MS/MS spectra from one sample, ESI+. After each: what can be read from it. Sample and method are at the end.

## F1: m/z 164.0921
71.061;11 [C3H7N2+ loss of C4H3N3]
82.066;9 [C5H8N+ loss of C2H2N4]
84.079;6
95.061;15 [C5H7N2+ loss of C2H3N3]
96.054;7 [C4H6N3+ loss of C3H4N2]
98.061;8
108.039;7
111.054;6
120.046;8
121.050;6 [C5H5N4+ loss of C2H5N]
122.101;6
149.068;11
162.081;8
164.092;100 [C7H10N5+ (precursor)]
Annotation: Ion formula C7H10N5+; adduct and structure open. Likely class: Imidazopyrimidines. Elutes at 33 s.

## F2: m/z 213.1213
55.054;57 [C4H7+]
57.069;21 [C4H9+]
58.064;49 [C3H8N+]
68.049;86 [C4H6N+]
69.034;17 [C4H5O+]
69.053;18
70.064;16 [C4H8N+]
71.036;25
72.080;50 [C4H10N+]
73.083;16
84.047;23
86.060;100 [C4H8NO+]
98.046;15
169.060;15 [C7H9N2O3+ loss of C3H8]
Annotation: Likely formula C10H16N2O3 ([M+H]+, ion C10H17N2O3+). Likely class: Carboxylic acids and derivatives. Elutes at 44 s.
Possible structures for C10H16N2O3 [M+H]+ (probability): 49% CC(C)C1NC(=O)C2CC(O)CN2C1=O; 10% CC(C)C1NC(=O)C2C(O)CCN2C1=O; 41% other

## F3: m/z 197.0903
56.048;4 [C3H6N+]
68.049;4 [C4H6N+]
69.034;4 [C4H5O+]
84.045;12 [C4H6NO+]
86.060;26 [C4H8NO+]
113.069;3 [C5H9N2O+ loss of C4H4O2]
123.052;5
141.064;41 [C6H9N2O2+ loss of C3H4O]
142.068;6
151.087;4 [C8H11N2O+ loss of CH2O2]
153.144;5
169.061;5 [C7H9N2O3+ loss of C2H4]
169.097;4 [C8H13N2O2+ loss of CO]
197.091;100 [C9H13N2O3+ (precursor)]
Annotation: Ion formula C9H13N2O3+; adduct and structure open. Elutes at 49 s.
Possible structures (probability): 11% CC=C1NC(=O)C2CC(O)CN2C1=O as [M+H]+ (in silico); 5% O=C1NC(CCO)C(=O)N2CC(O)CC12 as [M+H-H2O]+; 84% other

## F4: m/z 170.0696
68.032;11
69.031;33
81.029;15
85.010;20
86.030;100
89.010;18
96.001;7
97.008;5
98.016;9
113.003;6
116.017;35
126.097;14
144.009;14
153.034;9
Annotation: Unknown. Elutes at 67 s.

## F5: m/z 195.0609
77.006;17 [C2H5OS+]
78.998;11
81.045;27 [C4H5N2+]
106.997;99 [C3H7S2+ loss of C3H8N2O]
118.033;99 [C4H8NOS+ loss of C2H7NS]
124.025;56 [C3H10NS2+ loss of C3H5NO]
126.023;9
130.033;14
135.054;16
147.057;100 [C5H11N2OS+ loss of CH4S]
148.061;40
149.050;11
166.045;12
195.063;35 [C6H15N2OS2+ (precursor)]
Annotation: Likely formula C6H14N2OS2 ([M+H]+, ion C6H15N2OS2+). Elutes at 75 s.

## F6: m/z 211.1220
70.065;17 [C4H8N+]
72.082;6 [C4H10N+]
74.950;5
109.076;3 [C6H9N2+]
138.131;3
140.039;4
151.084;4
155.066;2
158.056;2
181.069;4
182.083;45
183.087;3
193.128;5
211.122;100 [C14H15N2+ (precursor)]
Annotation: Best structure, with high confidence: 3-Amino-9-ethylcarbazole, CCn1c2ccccc2c2cc(N)ccc21 (C14H14N2, [M+H]+). Likely class: Indoles and derivatives. Elutes at 81 s.
Possible structures for C14H14N2 [M+H]+ (probability): 95% 3-Amino-9-ethylcarbazole, CCn1c2ccccc2c2cc(N)ccc21; 5% other

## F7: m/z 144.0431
63.022;48 [C5H3+ loss of C4H3NO]
64.025;7
78.034;5 [C5H4N+ loss of C4H2O]
89.038;100 [C7H5+ loss of C2HNO]
90.041;17
115.050;4
116.049;12 [C8H6N+ loss of CO]
Annotation: Ion formula C9H6NO+; adduct and structure open. Elutes at 110 s.

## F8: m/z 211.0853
67.044;13
115.054;100 [C9H7+ loss of C4H4N2O]
116.057;12
140.049;100 [C10H6N+ loss of C3H5NO]
141.052;24
142.049;22
142.067;15
166.064;17 [C12H8N+ loss of CH3NO]
167.059;33 [C11H7N2+ loss of C2H4O]
168.065;70
169.076;87 [C11H9N2+ loss of C2H2O]
192.067;32
193.075;50 [C13H9N2+ loss of H2O]
194.077;16
Annotation: Likely formula C13H10N2O ([M+H]+, ion C13H11N2O+). Elutes at 117 s.

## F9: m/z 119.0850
65.039;21 [C5H5+ loss of C4H6]
67.054;8 [C5H7+ loss of C4H4]
77.039;37 [C6H5+ loss of C3H6]
78.047;20
79.053;17 [C6H7+ loss of C3H4]
84.008;7
91.056;100 [C7H7+ loss of C2H4]
92.057;13
103.056;30 [C8H7+ loss of CH4]
104.063;18
104.074;8
115.054;7
117.069;4
119.085;36 [C9H11+ (precursor)]
Annotation: Ion formula C9H11+; adduct and structure open. Likely class: Benzene and substituted derivatives. Elutes at 129 s.

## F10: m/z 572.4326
57.070;24 [C4H9+]
71.085;18 [C5H11+]
85.102;18 [C6H13+]
89.060;100 [C4H9O2+]
91.077;14
117.088;13
133.086;67 [C6H13O3+]
177.110;32 [C8H17O4+]
229.215;26 [C14H29O2+]
273.242;19 [C16H33O3+]
415.247;23
555.401;24
556.407;20 [C27H58NO10+ loss of CH4]
572.425;15
Annotation: Ion formula C28H62NO10+; adduct and structure open. Elutes at 141 s.

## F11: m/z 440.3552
57.068;6
71.084;14 [C5H11+]
85.099;18
89.059;100 [C4H9O2+]
99.115;8 [C7H15+]
133.085;49 [C6H13O3+]
134.090;8
177.113;12
195.121;8 [C8H19O5+]
229.216;8 [C14H29O2+]
283.179;21
284.190;6
357.201;8
423.329;10 [C22H47O7+ loss of NH3]
Annotation: Likely formula C22H46O7 ([M+NH4]+, ion C22H50NO7+). Likely class: Organooxygen compounds. Elutes at 143 s.
Possible structures for C22H46O7 [M+NH4]+ (probability): 45% CCCCCCCCCCOCCOCCOCCOCCOCCOCCO; 6% CC(C)CCCCCCCOCCOCCOCCOCCOCCOCCO; 49% other

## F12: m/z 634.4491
89.061;1
133.086;6 [C6H13O3+ (piece *CCOCCOCCO)]
134.085;1
209.113;2
211.128;1
212.138;1
221.145;1
291.227;1
293.232;1 [C15H33O5+]
418.127;1
492.279;1 [C23H42NO10+]
617.424;7 [C33H61O10+ loss of NH3]
618.429;3
634.453;100 [C33H64NO10+ (precursor)]
Annotation: Best structure, with high confidence: Nonoxynol-9, CCCCCCCCCc1ccc(OCCOCCOCCOCCOCCOCCOCCOCCOCCO)cc1 (C33H60O10, [M+NH4]+). Elutes at 151 s.
Possible structures for C33H60O10 [M+NH4]+ (probability): 95% Nonoxynol-9, CCCCCCCCCc1ccc(OCCOCCOCCOCCOCCOCCOCCOCCOCCO)cc1; 5% other

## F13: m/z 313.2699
55.054;11 [C4H7+]
57.034;29 [C3H5O+]
57.069;100 [C4H9+]
69.074;7
71.086;30 [C5H11+]
81.069;3
83.086;14 [C6H11+]
109.100;6 [C8H13+]
127.053;9
164.095;4
238.177;16
298.091;5
Annotation: Ion formula C19H37O3+; adduct and structure open. Elutes at 168 s.

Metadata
Species: Antarctic bacteria
Instrument: Agilent QTOF
Treatment: sodium nitroprusside (SNP)
Data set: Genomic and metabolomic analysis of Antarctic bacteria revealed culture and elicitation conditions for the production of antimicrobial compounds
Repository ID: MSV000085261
